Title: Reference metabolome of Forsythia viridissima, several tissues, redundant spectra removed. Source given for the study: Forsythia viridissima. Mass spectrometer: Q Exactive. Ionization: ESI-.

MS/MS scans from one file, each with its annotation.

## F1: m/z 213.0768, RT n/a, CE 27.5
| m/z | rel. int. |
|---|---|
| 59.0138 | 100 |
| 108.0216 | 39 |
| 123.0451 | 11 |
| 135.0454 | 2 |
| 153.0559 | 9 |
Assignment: Ion C10H13O5-, likely [M-H]- of C10H14O5; structure open.
Assigned peaks: 59.0138: C2H3O2- | 108.0216: C6H4O2-• | 123.0451: C7H7O2- (loss of C3H6O3) | 153.0559: C8H9O3- (loss of C2H4O2)

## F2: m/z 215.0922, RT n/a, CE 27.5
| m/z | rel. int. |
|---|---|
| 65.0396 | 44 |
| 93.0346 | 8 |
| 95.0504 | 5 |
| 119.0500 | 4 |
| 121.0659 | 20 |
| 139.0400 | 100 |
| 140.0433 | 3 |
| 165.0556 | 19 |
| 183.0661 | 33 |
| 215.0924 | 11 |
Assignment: Ion formula C10H15O5-; adduct and structure open.
Assigned peaks: 65.0396: C5H5- | 93.0346: C6H5O- | 95.0504: C6H7O- | 121.0659: C8H9O- (loss of C2H6O4) | 139.0400: C7H7O3- (loss of C3H8O2) | 165.0556: C9H9O3- (loss of CH6O2) | 183.0661: C9H11O4- (loss of CH4O) | 215.0924: C10H15O5- precursor

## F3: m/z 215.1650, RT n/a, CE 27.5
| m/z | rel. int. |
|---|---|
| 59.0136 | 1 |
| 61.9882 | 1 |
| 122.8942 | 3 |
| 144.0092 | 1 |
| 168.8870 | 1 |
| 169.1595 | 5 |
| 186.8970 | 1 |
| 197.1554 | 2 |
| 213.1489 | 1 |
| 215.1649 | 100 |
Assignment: Ion formula C12H23O3-; adduct and structure open.
Assigned peaks: 59.0136: C2H3O2- | 169.1595: C11H21O- (loss of CH2O2) | 197.1554: C12H21O2- (loss of H2O) | 215.1649: C12H23O3- precursor

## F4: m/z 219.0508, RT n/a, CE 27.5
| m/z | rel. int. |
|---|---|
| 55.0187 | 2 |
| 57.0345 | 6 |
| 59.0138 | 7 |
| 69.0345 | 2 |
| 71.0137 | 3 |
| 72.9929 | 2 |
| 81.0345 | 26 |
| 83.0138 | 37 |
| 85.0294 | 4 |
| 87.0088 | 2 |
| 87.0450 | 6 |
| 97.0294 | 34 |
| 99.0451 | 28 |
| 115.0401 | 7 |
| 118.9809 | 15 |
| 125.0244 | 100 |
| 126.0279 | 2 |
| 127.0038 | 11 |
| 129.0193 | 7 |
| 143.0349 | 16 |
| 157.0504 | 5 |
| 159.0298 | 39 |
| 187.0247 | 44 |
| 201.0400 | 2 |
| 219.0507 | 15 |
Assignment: Ion formula C8H11O7-; adduct and structure open. Class: Carboxylic acids and derivatives.
Assigned peaks: 57.0345: C3H5O- | 59.0138: C2H3O2- | 81.0345: C5H5O- | 83.0138: C4H3O2- | 85.0294: C4H5O2- | 87.0450: C4H7O2- | 97.0294: C5H5O2- | 99.0451: C5H7O2- | 115.0401: C5H7O3- | 125.0244: C6H5O3- (loss of C2H6O4) | 127.0038: C5H3O4- (loss of C3H8O3) | 129.0193: C5H5O4- (loss of C3H6O3) | 143.0349: C6H7O4- (loss of C2H4O3) | 157.0504: C7H9O4- (loss of CH2O3) | 159.0298: C6H7O5- (loss of C2H4O2) | 187.0247: C7H7O6- (loss of CH4O) | 219.0507: C8H11O7- precursor

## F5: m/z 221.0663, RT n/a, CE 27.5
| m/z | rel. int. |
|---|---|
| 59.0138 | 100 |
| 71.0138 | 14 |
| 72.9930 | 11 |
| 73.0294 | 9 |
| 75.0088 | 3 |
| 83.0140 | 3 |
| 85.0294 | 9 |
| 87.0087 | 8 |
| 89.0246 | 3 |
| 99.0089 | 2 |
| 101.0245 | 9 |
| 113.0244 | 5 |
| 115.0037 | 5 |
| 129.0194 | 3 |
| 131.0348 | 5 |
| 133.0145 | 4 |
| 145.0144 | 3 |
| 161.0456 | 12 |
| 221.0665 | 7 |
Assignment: Ion formula C8H13O7-; adduct and structure open.
Assigned peaks: 59.0138: C2H3O2- | 71.0138: C3H3O2- | 72.9930: C2HO3- | 73.0294: C3H5O2- | 85.0294: C4H5O2- | 87.0087: C3H3O3- | 101.0245: C4H5O3- | 113.0244: C5H5O3- | 115.0037: C4H3O4- | 131.0348: C5H7O4- (loss of C3H6O3) | 161.0456: C6H9O5- (loss of C2H4O2) | 221.0665: C8H13O7- precursor
